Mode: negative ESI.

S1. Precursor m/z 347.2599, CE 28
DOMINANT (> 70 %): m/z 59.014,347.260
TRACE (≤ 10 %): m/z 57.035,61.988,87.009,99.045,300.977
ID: Best ion formula, uncertain: C22H35O3-. Confidence 0.58. tR 5.9 min.
Fragment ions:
- 347.260 C22H35O3- precursor
- 87.009 C3H3O3-
- 59.014 C2H3O2-
- 57.035 C3H5O-

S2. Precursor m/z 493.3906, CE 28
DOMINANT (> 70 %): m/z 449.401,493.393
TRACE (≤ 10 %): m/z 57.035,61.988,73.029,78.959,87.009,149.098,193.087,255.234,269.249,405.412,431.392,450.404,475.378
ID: The ion is C30H53O5-. Confidence 0.99. tR 5.9 min.
Fragment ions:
- 493.393 C30H53O5- precursor
- 449.401 C29H53O3- loss of CO2
- 269.249 C17H33O2-
- 255.234 C16H31O2-
- 193.087 C11H13O3-
- 57.035 C3H5O-

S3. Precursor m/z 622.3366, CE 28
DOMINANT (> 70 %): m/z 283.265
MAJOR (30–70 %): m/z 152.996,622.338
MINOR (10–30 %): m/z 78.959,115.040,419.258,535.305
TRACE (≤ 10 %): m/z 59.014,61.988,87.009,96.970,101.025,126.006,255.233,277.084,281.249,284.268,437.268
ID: The ion is C29H53NO11P-. Likely class: Glycerophospholipids. Confidence 0.97. tR 6.0 min.
Fragment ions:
- 622.338 C29H53NO11P- precursor
- 535.305 C26H48O9P- loss of C3H5NO2
- 437.268 C21H42O7P-
- 419.258 C21H40O6P-
- 283.265 C18H35O2-
- 281.249 C18H33O2-
- 255.233 C16H31O2-
- 152.996 C3H6O5P-
- 115.040 C5H7O3-
- 101.025 C4H5O3-
- 78.959 O3P-
- 59.014 C2H3O2-

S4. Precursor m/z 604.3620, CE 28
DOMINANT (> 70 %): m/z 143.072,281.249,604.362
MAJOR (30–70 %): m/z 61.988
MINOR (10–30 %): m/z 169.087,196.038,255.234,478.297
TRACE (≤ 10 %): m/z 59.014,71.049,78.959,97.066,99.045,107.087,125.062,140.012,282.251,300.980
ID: The ion is C30H55NO9P-. Likely class: Glycerophospholipids. Confidence 0.96. tR 5.9 min.
Fragment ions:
- 604.362 C30H55NO9P- precursor
- 281.249 C18H33O2-
- 255.234 C16H31O2-
- 196.038 C5H11NO5P-
- 169.087 C9H13O3-
- 143.072 C7H11O3-
- 140.012 C2H7NO4P-
- 125.062 C7H9O2-
- 107.087 C8H11-
- 99.045 C5H7O2-
- 97.066 C6H9O-
- 78.959 O3P-
- 59.014 C2H3O2-

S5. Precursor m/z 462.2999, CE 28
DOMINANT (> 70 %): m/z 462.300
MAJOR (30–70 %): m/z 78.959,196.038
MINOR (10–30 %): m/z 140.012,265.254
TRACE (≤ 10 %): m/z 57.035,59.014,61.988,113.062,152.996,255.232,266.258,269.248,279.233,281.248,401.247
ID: The ion is C23H45NO6P-. Likely class: Glycerophospholipids. Confidence 1.00. tR 5.9 min.
Fragment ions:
- 462.300 C23H45NO6P- precursor
- 401.247 C21H38O5P- loss of C2H7NO
- 279.233 C18H31O2-
- 269.248 C17H33O2-
- 265.254 C18H33O-
- 196.038 C5H11NO5P-
- 152.996 C3H6O5P-
- 140.012 C2H7NO4P-
- 78.959 O3P-
- 59.014 C2H3O2-

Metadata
Source: Mus musculus
MS platform: Thermo Q Exactive HF hybrid Orbitrap
Study design: Lipidomics of liver from wild-type and Cyp2c44 knockout mice on standard chow, testing whether loss of the epoxygenase changes hepatic lipid and fatty acid levels. Liver homogenates were analysed in positive and negative ionisation modes.
Material: liver
Medium: standard chow diet
Data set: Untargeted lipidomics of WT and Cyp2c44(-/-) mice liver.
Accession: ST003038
